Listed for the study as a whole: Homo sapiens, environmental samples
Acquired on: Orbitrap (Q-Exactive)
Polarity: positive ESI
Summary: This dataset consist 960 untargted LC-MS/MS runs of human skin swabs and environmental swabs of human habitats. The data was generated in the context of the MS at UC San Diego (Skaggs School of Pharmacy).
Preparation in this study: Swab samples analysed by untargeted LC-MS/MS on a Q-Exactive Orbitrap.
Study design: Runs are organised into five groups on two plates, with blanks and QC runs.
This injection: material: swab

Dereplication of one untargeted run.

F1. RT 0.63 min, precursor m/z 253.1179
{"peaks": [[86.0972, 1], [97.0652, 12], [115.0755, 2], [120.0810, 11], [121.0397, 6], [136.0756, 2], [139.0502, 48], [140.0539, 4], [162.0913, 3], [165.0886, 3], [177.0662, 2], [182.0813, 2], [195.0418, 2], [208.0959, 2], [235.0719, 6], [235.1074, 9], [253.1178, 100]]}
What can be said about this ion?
Likely formula C12H16N2O4 ([M+H]+, ion C12H17N2O4+). (p = 0.97).
Annotated peaks: m/z 97.0652 C6H9O+; m/z 120.0810 C8H10N+; m/z 121.0397 C6H5N2O+; m/z 139.0502 C6H7N2O2+; m/z 162.0913 C10H12NO+ loss of C2H5NO3; m/z 235.1074 C12H15N2O3+ loss of H2O; m/z 253.1178 precursor

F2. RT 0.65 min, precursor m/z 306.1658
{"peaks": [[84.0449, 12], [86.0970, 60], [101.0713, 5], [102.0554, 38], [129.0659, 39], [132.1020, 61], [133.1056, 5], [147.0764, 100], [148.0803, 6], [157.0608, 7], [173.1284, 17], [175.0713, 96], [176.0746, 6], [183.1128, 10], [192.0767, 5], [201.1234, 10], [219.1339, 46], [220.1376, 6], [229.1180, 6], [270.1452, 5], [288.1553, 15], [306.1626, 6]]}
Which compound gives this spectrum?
Likely formula C12H23N3O6 ([M+H]+, ion C12H24N3O6+). Class: Polypeptides. (p = 0.98).
Structure candidates for C12H23N3O6 [M+H]+, most likely first: 49% Ser-Ser-Leu, CC(C)CC(NC(=O)C(CO)NC(=O)C(N)CO)C(=O)O; 10% Ser-Ser-Ile, CCC(C)C(NC(=O)C(CO)NC(=O)C(N)CO)C(=O)O; 41% none of these
Annotated peaks: m/z 84.0449 C4H6NO+; m/z 86.0970 C5H12N+; m/z 101.0713 C4H9N2O+; m/z 102.0554 C4H8NO2+; m/z 129.0659 C5H9N2O2+; m/z 132.1020 C6H14NO2+; m/z 147.0764 C5H11N2O3+; m/z 157.0608 C6H9N2O3+; m/z 173.1284 C8H17N2O2+; m/z 175.0713 C6H11N2O4+; m/z 183.1128 C9H15N2O2+; m/z 192.0767 C9H10N3O2+; m/z 201.1234 C9H17N2O3+; m/z 219.1339 C9H19N2O4+ loss of C3H5NO2; m/z 229.1180 C10H17N2O4+ loss of C2H7NO2; m/z 270.1452 C12H20N3O4+ loss of 2 H2O; m/z 288.1553 C12H22N3O5+ loss of H2O; m/z 306.1626 precursor

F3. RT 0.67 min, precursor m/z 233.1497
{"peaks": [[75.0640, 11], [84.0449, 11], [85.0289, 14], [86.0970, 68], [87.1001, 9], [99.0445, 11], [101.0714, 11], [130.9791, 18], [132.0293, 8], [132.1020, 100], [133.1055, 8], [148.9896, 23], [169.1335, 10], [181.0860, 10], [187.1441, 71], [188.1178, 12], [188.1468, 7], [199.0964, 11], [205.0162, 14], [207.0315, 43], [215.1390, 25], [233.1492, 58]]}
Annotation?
Likely formula C10H20N2O4 ([M+H]+, ion C10H21N2O4+). Class: Carboxylic acids and derivatives. (p = 0.99).
Annotated peaks: m/z 84.0449 C4H6NO+; m/z 85.0289 C4H5O2+; m/z 86.0970 C5H12N+; m/z 99.0445 C5H7O2+; m/z 101.0714 C4H9N2O+; m/z 132.0293 C4H6NO4+; m/z 132.1020 C6H14NO2+; m/z 169.1335 C9H17N2O+ loss of CH2O2 + H2O; m/z 187.1441 C9H19N2O2+ loss of CH2O2; m/z 215.1390 C10H19N2O3+ loss of H2O; m/z 233.1492 precursor
